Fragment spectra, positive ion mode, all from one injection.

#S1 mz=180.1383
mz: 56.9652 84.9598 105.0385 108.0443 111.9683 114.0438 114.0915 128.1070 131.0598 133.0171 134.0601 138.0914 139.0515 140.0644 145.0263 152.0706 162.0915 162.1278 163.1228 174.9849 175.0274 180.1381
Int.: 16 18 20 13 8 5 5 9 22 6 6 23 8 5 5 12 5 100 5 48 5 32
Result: Ion formula C11H18NO+; adduct and structure open. tR 0.6 min.
Peak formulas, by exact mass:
  108.0443 = C6H6NO+ loss of C5H12
  114.0915 = C6H12NO+ loss of C5H6
  128.1070 = C7H14NO+ loss of C4H4
  138.0914 = C8H12NO+ loss of C3H6
  162.1278 = C11H16N+ loss of H2O
  180.1381 = C11H18NO+ (precursor)

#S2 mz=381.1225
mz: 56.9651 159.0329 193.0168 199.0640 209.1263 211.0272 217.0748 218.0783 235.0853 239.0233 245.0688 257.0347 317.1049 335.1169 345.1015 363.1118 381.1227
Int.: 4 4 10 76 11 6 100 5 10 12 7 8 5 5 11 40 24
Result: Formula only (level 4): C14H14F2N8O3, [M+H]+. tR 0.7 min.
Peak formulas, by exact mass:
  193.0168 = C4H3F2N4O3+
  199.0640 = C4H9F2N4O3+
  211.0272 = C7H4FN4O3+
  245.0688 = C9H6FN8+
  335.1169 = C13H13F2N8O+ loss of CH2O2
  345.1015 = C14H11F2N8O+ loss of 2 H2O
  363.1118 = C14H13F2N8O2+ loss of H2O
  381.1227 = C14H15F2N8O3+ (precursor)

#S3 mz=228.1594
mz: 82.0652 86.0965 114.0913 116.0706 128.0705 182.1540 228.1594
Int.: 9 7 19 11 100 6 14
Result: Ion C12H22NO3+, likely [M+H]+ of C12H21NO3; structure open. tR 1.0 min.
Peak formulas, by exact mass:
  82.0652 = C5H8N+
  86.0965 = C5H12N+
  114.0913 = C6H12NO+
  116.0706 = C5H10NO2+
  128.0705 = C6H10NO2+
  182.1540 = C11H20NO+ loss of CH2O2
  228.1594 = C12H22NO3+ (precursor)

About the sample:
Sample origin: Homo sapiens
MS platform: Q Exactive
Study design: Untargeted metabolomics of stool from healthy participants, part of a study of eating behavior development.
Extract: ethanol-water (9:1)
Clinical group: healthy
Method: C18 RP-UHPLC, Q Exactive, positive mode
Material: stool
Study: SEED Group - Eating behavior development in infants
